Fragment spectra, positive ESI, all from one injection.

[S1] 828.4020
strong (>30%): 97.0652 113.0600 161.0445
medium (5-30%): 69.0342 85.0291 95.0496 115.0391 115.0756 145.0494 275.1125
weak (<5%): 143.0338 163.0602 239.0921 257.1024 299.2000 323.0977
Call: C40H62NO17+; most likely C40H58O17 as [M+NH4]+. No structure assigned. Class: Steroids and steroid derivatives. (p = 0.96). Retention time: 368 s.
Fragment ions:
275.1125: C12H19O7+
161.0445: C6H9O5+
143.0338: C6H7O4+
115.0756: C6H11O2+
115.0391: C5H7O3+
113.0600: C6H9O2+
97.0652: C6H9O+
95.0496: C6H7O+
85.0291: C4H5O2+
69.0342: C4H5O+

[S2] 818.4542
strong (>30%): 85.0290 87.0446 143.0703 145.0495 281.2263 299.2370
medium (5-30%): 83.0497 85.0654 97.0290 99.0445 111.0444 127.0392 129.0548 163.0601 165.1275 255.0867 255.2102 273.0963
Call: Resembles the [M+NH4]+ spectrum of a known compound (COC1CC(OC2CCC3(C)C(CCC4C3CCC3(C)C(C5=CC(=O)OC5)C(O)CC43O)C2)OC(C)C1OC1OC(COC2OC(CO)C(O)C(O)C2O)C(O)C(O)C1O, m/z 876.4587); the precursor differs by -C2H2O2. 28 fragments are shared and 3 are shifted. Ion C40H68NO16+, neutral C40H64O16. The formula is firmer than the structure. Retention time: 368 s.
Fragment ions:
299.2370: C21H31O+
281.2263: C21H29+
273.0963: C12H17O7+
255.0867: C12H15O6+
163.0601: C6H11O5+
143.0703: C7H11O3+
129.0548: C6H9O3+
111.0444: C6H7O2+
99.0445: C5H7O2+
97.0290: C5H5O2+
87.0446: C4H7O2+
85.0654: C5H9O+
85.0290: C4H5O2+
83.0497: C5H7O+

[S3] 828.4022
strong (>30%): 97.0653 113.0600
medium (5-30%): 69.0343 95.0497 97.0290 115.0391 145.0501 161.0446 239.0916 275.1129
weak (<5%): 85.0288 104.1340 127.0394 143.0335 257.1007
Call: C40H62NO17+; most likely C40H58O17 as [M+NH4]+. No structure assigned. Class: Steroids and steroid derivatives. (p = 0.96). Retention time: 369 s.
Fragment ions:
275.1129: C12H19O7+
239.0916: C12H15O5+
161.0446: C6H9O5+
143.0335: C6H7O4+
115.0391: C5H7O3+
113.0600: C6H9O2+
97.0653: C6H9O+
97.0290: C5H5O2+
95.0497: C6H7O+
69.0343: C4H5O+

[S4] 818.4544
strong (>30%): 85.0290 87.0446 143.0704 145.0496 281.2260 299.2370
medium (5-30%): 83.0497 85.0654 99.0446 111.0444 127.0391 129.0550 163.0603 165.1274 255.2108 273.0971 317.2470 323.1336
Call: Level 3: related to the [M+NH4]+ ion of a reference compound, COC1CC(OC2CCC3(C)C(CCC4C3CCC3(C)C(C5=CC(=O)OC5)C(O)CC43O)C2)OC(C)C1OC1OC(COC2OC(CO)C(O)C(O)C2O)C(O)C(O)C1O, with -C2H2O2 (-58.0055 Da). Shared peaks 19, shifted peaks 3. Likely C40H64O16, observed as [M+NH4]+. The formula is firmer than the structure. Retention time: 369 s.
Fragment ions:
323.1336: C13H23O9+
317.2470: C21H33O2+
299.2370: C21H31O+
281.2260: C21H29+
273.0971: C12H17O7+
163.0603: C6H11O5+
143.0704: C7H11O3+
129.0550: C6H9O3+
111.0444: C6H7O2+
99.0446: C5H7O2+
87.0446: C4H7O2+
85.0654: C5H9O+
85.0290: C4H5O2+
83.0497: C5H7O+

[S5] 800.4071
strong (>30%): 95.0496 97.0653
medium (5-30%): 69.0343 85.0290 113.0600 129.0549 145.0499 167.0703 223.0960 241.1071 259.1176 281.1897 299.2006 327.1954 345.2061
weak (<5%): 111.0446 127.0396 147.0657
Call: C39H62NO16+; most likely C39H58O16 as [M+NH4]+. No structure assigned. (p = 0.99). Retention time: 369 s.
Fragment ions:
345.2061: C21H29O4+
327.1954: C21H27O3+
299.2006: C20H27O2+
281.1897: C20H25O+
259.1176: C12H19O6+
241.1071: C12H17O5+
223.0960: C12H15O4+
167.0703: C9H11O3+
147.0657: C6H11O4+
129.0549: C6H9O3+
113.0600: C6H9O2+
111.0446: C6H7O2+
97.0653: C6H9O+
95.0496: C6H7O+
85.0290: C4H5O2+
69.0343: C4H5O+

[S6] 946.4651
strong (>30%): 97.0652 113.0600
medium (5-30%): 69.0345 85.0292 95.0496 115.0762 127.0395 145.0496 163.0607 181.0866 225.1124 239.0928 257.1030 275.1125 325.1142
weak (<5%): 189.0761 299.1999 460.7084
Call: C45H72NO20+; most likely C45H68O20 as [M+NH4]+. No structure assigned. Class: Organooxygen compounds. (p = 0.97). Retention time: 370 s.
Fragment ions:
325.1142: C12H21O10+
275.1125: C12H19O7+
257.1030: C12H17O6+
239.0928: C12H15O5+
225.1124: C12H17O4+
181.0866: C10H13O3+
163.0607: C6H11O5+
115.0762: C6H11O2+
113.0600: C6H9O2+
97.0652: C6H9O+
95.0496: C6H7O+
85.0292: C4H5O2+
69.0345: C4H5O+

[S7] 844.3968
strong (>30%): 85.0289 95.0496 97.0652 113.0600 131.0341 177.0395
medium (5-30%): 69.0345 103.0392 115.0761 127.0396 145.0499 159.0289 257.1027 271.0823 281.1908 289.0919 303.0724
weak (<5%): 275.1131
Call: C40H62NO18+; most likely C40H58O18 as [M+NH4]+. No structure assigned. (p = 0.96). Retention time: 370 s.
Fragment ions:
303.0724: C12H15O9+
289.0919: C12H17O8+
281.1908: C20H25O+
275.1131: C12H19O7+
271.0823: C12H15O7+
257.1027: C12H17O6+
177.0395: C6H9O6+
159.0289: C6H7O5+
131.0341: C5H7O4+
115.0761: C6H11O2+
113.0600: C6H9O2+
103.0392: C4H7O3+
97.0652: C6H9O+
95.0496: C6H7O+
85.0289: C4H5O2+
69.0345: C4H5O+

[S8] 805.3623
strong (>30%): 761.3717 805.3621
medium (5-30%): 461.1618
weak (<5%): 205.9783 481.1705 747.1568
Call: Ion formula C39H58NaO16+; adduct and structure open. (p = 0.93). Retention time: 370 s.
Fragment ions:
805.3621: precursor
761.3717: C38H58NaO14+ (loss of CO2)
461.1618: C18H30NaO12+

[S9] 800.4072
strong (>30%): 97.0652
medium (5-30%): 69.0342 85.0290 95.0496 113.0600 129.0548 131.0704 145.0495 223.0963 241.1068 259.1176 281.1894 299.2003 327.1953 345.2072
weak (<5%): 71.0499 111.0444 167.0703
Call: C39H62NO16+; most likely C39H58O16 as [M+NH4]+. No structure assigned. (p = 0.99). Retention time: 371 s.
Fragment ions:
345.2072: C21H29O4+
327.1953: C21H27O3+
299.2003: C20H27O2+
281.1894: C20H25O+
259.1176: C12H19O6+
241.1068: C12H17O5+
223.0963: C12H15O4+
131.0704: C6H11O3+
129.0548: C6H9O3+
113.0600: C6H9O2+
111.0444: C6H7O2+
97.0652: C6H9O+
95.0496: C6H7O+
85.0290: C4H5O2+
69.0342: C4H5O+

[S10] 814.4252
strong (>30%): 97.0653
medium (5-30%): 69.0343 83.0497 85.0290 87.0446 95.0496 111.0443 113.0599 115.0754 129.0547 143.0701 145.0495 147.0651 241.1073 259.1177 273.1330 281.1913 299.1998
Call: C40H64NO16+; most likely C40H60O16 as [M+NH4]+. No structure assigned. (p = 0.98). Retention time: 374 s.
Fragment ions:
299.1998: C20H27O2+
281.1913: C20H25O+
273.1330: C13H21O6+
259.1177: C12H19O6+
241.1073: C12H17O5+
147.0651: C6H11O4+
143.0701: C7H11O3+
129.0547: C6H9O3+
115.0754: C6H11O2+
113.0599: C6H9O2+
111.0443: C6H7O2+
97.0653: C6H9O+
95.0496: C6H7O+
87.0446: C4H7O2+
85.0290: C4H5O2+
83.0497: C5H7O+
69.0343: C4H5O+

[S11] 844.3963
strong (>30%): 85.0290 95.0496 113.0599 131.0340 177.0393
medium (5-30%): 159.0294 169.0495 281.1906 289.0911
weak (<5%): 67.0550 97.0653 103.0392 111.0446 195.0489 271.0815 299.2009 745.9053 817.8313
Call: C40H62NO18+; most likely C40H58O18 as [M+NH4]+. No structure assigned. (p = 0.94). Retention time: 374 s.
Fragment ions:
289.0911: C12H17O8+
281.1906: C20H25O+
271.0815: C12H15O7+
177.0393: C6H9O6+
169.0495: C8H9O4+
159.0294: C6H7O5+
131.0340: C5H7O4+
113.0599: C6H9O2+
95.0496: C6H7O+
85.0290: C4H5O2+

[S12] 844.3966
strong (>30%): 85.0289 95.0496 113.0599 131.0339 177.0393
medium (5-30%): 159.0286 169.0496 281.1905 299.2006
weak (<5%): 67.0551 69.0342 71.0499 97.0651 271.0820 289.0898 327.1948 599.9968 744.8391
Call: C40H62NO18+; most likely C40H58O18 as [M+NH4]+. No structure assigned. (p = 0.94). Retention time: 375 s.
Fragment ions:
327.1948: C21H27O3+
299.2006: C20H27O2+
281.1905: C20H25O+
271.0820: C12H15O7+
177.0393: C6H9O6+
169.0496: C8H9O4+
159.0286: C6H7O5+
131.0339: C5H7O4+
113.0599: C6H9O2+
95.0496: C6H7O+
85.0289: C4H5O2+

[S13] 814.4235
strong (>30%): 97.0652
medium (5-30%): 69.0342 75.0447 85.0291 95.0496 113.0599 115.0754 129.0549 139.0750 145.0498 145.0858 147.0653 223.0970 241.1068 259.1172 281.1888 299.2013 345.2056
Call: C40H64NO16+; most likely C40H60O16 as [M+NH4]+. No structure assigned. (p = 0.99). Retention time: 375 s.
Fragment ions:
345.2056: C21H29O4+
299.2013: C20H27O2+
281.1888: C20H25O+
259.1172: C12H19O6+
241.1068: C12H17O5+
223.0970: C12H15O4+
147.0653: C6H11O4+
145.0858: C7H13O3+
139.0750: C8H11O2+
129.0549: C6H9O3+
115.0754: C6H11O2+
113.0599: C6H9O2+
97.0652: C6H9O+
95.0496: C6H7O+
85.0291: C4H5O2+
75.0447: C3H7O2+
69.0342: C4H5O+

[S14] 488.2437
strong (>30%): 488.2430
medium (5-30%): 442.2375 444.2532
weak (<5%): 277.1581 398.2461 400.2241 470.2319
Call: Best ion formula, uncertain: C30H34NO5+. (p = 0.57). Retention time: 376 s.
Fragment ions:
488.2430: precursor
470.2319: C30H32NO4+ (loss of H2O)
444.2532: C29H34NO3+ (loss of CO2)
442.2375: C29H32NO3+ (loss of CH2O2)

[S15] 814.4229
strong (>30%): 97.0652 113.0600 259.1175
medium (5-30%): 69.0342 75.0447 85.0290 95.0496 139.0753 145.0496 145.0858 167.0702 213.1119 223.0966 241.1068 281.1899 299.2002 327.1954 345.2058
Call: C40H64NO16+; most likely C40H60O16 as [M+NH4]+. No structure assigned. (p = 0.98). Retention time: 376 s.
Fragment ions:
345.2058: C21H29O4+
327.1954: C21H27O3+
299.2002: C20H27O2+
281.1899: C20H25O+
259.1175: C12H19O6+
241.1068: C12H17O5+
223.0966: C12H15O4+
213.1119: C11H17O4+
167.0702: C9H11O3+
145.0858: C7H13O3+
139.0753: C8H11O2+
113.0600: C6H9O2+
97.0652: C6H9O+
95.0496: C6H7O+
85.0290: C4H5O2+
75.0447: C3H7O2+
69.0342: C4H5O+

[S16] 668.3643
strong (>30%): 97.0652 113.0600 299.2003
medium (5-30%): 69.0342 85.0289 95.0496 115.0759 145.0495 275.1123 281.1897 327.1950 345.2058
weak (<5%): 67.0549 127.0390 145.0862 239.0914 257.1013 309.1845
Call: C34H54NO12+; most likely C34H50O12 as [M+NH4]+. No structure assigned. (p = 0.98). Retention time: 377 s.
Fragment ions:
345.2058: C21H29O4+
327.1950: C21H27O3+
299.2003: C20H27O2+
281.1897: C20H25O+
275.1123: C12H19O7+
115.0759: C6H11O2+
113.0600: C6H9O2+
97.0652: C6H9O+
95.0496: C6H7O+
85.0289: C4H5O2+
69.0342: C4H5O+

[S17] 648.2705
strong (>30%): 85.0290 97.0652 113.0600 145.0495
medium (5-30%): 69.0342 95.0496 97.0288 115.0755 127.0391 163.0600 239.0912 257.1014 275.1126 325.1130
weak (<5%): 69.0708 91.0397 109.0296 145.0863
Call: C25H46NO18+; most likely C25H42O18 as [M+NH4]+. No structure assigned. (p = 0.99). Retention time: 377 s.
Fragment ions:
325.1130: C12H21O10+
275.1126: C12H19O7+
257.1014: C12H17O6+
239.0912: C12H15O5+
163.0600: C6H11O5+
115.0755: C6H11O2+
113.0600: C6H9O2+
97.0652: C6H9O+
97.0288: C5H5O2+
95.0496: C6H7O+
85.0290: C4H5O2+
69.0342: C4H5O+

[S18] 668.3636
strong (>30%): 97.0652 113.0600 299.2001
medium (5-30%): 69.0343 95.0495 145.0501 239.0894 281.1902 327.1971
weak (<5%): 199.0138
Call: C34H54NO12+; most likely C34H50O12 as [M+NH4]+. No structure assigned. (p = 0.97). Retention time: 378 s.
Fragment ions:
327.1971: C21H27O3+
299.2001: C20H27O2+
281.1902: C20H25O+
113.0600: C6H9O2+
97.0652: C6H9O+
95.0495: C6H7O+
69.0343: C4H5O+

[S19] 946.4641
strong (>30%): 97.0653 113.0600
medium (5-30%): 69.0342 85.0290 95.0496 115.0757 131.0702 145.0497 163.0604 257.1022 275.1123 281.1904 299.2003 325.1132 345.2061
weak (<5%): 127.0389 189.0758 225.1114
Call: C45H72NO20+; most likely C45H68O20 as [M+NH4]+. No structure assigned. Class: Organooxygen compounds. (p = 0.96). Retention time: 379 s.
Fragment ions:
345.2061: C21H29O4+
325.1132: C12H21O10+
299.2003: C20H27O2+
281.1904: C20H25O+
275.1123: C12H19O7+
257.1022: C12H17O6+
225.1114: C12H17O4+
189.0758: C8H13O5+
163.0604: C6H11O5+
131.0702: C6H11O3+
115.0757: C6H11O2+
113.0600: C6H9O2+
97.0653: C6H9O+
95.0496: C6H7O+
85.0290: C4H5O2+
69.0342: C4H5O+

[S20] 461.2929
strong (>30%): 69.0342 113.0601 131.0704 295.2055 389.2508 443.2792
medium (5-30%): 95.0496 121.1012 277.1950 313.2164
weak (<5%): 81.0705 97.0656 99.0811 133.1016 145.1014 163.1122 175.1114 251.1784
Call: Ion formula C27H41O6+; adduct and structure open. (p = 0.97). Retention time: 380 s.
Fragment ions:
443.2792: C27H39O5+ (loss of H2O)
313.2164: C21H29O2+ (loss of C6H12O4)
295.2055: C21H27O+ (loss of C6H14O5)
251.1784: C19H23+
133.1016: C10H13+
131.0704: C6H11O3+
121.1012: C9H13+
113.0601: C6H9O2+
95.0496: C6H7O+
81.0705: C6H9+
69.0342: C4H5O+

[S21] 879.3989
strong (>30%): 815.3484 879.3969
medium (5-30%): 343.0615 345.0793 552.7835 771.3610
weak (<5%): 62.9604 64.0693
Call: Ion formula C42H64NaO18+; adduct and structure open. (p = 0.90). Retention time: 380 s.
Fragment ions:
879.3969: precursor
345.0793: C12H18NaO10+
343.0615: C21H11O5+

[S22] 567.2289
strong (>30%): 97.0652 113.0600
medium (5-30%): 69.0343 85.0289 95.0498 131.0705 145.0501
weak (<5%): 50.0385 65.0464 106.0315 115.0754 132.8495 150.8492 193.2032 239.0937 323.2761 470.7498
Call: Best ion formula, uncertain: C24H39O15+. (p = 0.65). Retention time: 380 s.
Fragment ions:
131.0705: C6H11O3+
113.0600: C6H9O2+
97.0652: C6H9O+
95.0498: C6H7O+
85.0289: C4H5O2+
69.0343: C4H5O+

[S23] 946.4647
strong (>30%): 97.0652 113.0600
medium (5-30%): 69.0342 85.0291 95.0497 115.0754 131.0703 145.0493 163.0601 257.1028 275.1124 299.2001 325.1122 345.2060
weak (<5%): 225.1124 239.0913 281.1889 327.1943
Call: C45H72NO20+; most likely C45H68O20 as [M+NH4]+. No structure assigned. Class: Organooxygen compounds. (p = 0.96). Retention time: 380 s.
Fragment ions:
345.2060: C21H29O4+
327.1943: C21H27O3+
325.1122: C12H21O10+
299.2001: C20H27O2+
281.1889: C20H25O+
275.1124: C12H19O7+
257.1028: C12H17O6+
163.0601: C6H11O5+
131.0703: C6H11O3+
115.0754: C6H11O2+
113.0600: C6H9O2+
97.0652: C6H9O+
95.0497: C6H7O+
85.0291: C4H5O2+
69.0342: C4H5O+

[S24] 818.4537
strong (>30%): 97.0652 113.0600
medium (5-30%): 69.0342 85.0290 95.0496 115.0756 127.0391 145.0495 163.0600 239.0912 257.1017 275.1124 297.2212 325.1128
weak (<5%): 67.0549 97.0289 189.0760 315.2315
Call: C40H68NO16+; most likely C40H64O16 as [M+NH4]+. No structure assigned. Class: Steroids and steroid derivatives. (p = 0.99). Retention time: 380 s.
Fragment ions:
325.1128: C12H21O10+
297.2212: C21H29O+
275.1124: C12H19O7+
257.1017: C12H17O6+
239.0912: C12H15O5+
163.0600: C6H11O5+
115.0756: C6H11O2+
113.0600: C6H9O2+
97.0652: C6H9O+
95.0496: C6H7O+
85.0290: C4H5O2+
69.0342: C4H5O+

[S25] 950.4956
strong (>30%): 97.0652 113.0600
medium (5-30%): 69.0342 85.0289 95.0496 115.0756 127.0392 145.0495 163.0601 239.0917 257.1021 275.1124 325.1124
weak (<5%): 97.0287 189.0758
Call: C45H76NO20+; most likely C45H72O20 as [M+NH4]+. No structure assigned. Class: Steroids and steroid derivatives. (p = 0.97). Retention time: 381 s.
Fragment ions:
325.1124: C12H21O10+
275.1124: C12H19O7+
257.1021: C12H17O6+
239.0917: C12H15O5+
163.0601: C6H11O5+
115.0756: C6H11O2+
113.0600: C6H9O2+
97.0652: C6H9O+
95.0496: C6H7O+
85.0289: C4H5O2+
69.0342: C4H5O+

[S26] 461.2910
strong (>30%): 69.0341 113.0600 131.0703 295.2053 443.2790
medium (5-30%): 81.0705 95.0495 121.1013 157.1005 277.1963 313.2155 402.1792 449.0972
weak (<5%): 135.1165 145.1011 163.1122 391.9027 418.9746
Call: Ion formula C27H41O6+; adduct and structure open. Class: Steroids and steroid derivatives. (p = 0.97). Retention time: 382 s.
Fragment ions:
443.2790: C27H39O5+ (loss of H2O)
313.2155: C21H29O2+ (loss of C6H12O4)
295.2053: C21H27O+ (loss of C6H14O5)
163.1122: C11H15O+
157.1005: C12H13+
135.1165: C10H15+
131.0703: C6H11O3+
121.1013: C9H13+
113.0600: C6H9O2+
95.0495: C6H7O+
81.0705: C6H9+
69.0341: C4H5O+

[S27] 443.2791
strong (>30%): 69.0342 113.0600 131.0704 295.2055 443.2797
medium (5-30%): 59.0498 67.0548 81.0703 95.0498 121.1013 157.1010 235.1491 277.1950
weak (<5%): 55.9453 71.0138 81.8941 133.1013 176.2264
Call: Ion formula C27H39O5+; adduct and structure open. Class: Steroids and steroid derivatives. (p = 0.94). Retention time: 382 s.
Fragment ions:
443.2797: precursor
295.2055: C21H27O+ (loss of C6H12O4)
277.1950: C21H25+ (loss of C6H14O5)
235.1491: C18H19+
157.1010: C12H13+
133.1013: C10H13+
131.0704: C6H11O3+
121.1013: C9H13+
113.0600: C6H9O2+
95.0498: C6H7O+
81.0703: C6H9+
69.0342: C4H5O+
67.0548: C5H7+
59.0498: C3H7O+

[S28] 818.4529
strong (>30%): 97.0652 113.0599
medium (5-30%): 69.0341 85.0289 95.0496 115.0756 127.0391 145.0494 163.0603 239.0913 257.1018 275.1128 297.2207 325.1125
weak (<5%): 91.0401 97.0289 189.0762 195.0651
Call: C40H68NO16+; most likely C40H64O16 as [M+NH4]+. No structure assigned. (p = 0.99). Retention time: 383 s.
Fragment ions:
325.1125: C12H21O10+
297.2207: C21H29O+
275.1128: C12H19O7+
257.1018: C12H17O6+
239.0913: C12H15O5+
163.0603: C6H11O5+
115.0756: C6H11O2+
113.0599: C6H9O2+
97.0652: C6H9O+
95.0496: C6H7O+
85.0289: C4H5O2+
69.0341: C4H5O+

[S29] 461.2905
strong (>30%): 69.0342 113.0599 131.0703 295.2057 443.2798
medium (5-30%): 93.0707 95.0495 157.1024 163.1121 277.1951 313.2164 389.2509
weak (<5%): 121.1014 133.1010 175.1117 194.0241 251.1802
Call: Ion formula C27H41O6+; adduct and structure open. Class: Steroids and steroid derivatives. (p = 0.97). Retention time: 383 s.
Fragment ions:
443.2798: C27H39O5+ (loss of H2O)
313.2164: C21H29O2+ (loss of C6H12O4)
295.2057: C21H27O+ (loss of C6H14O5)
251.1802: C19H23+
163.1121: C11H15O+
133.1010: C10H13+
131.0703: C6H11O3+
121.1014: C9H13+
113.0599: C6H9O2+
95.0495: C6H7O+
93.0707: C7H9+
69.0342: C4H5O+

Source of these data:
Organism or sample type: Huernia zebrina
MS platform: Orbitrap Fusion
Study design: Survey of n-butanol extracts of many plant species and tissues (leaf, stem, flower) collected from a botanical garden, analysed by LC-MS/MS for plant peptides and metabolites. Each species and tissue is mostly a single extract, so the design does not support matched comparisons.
Setting: botanical garden, adult live plants
Material: leaf
Dataset: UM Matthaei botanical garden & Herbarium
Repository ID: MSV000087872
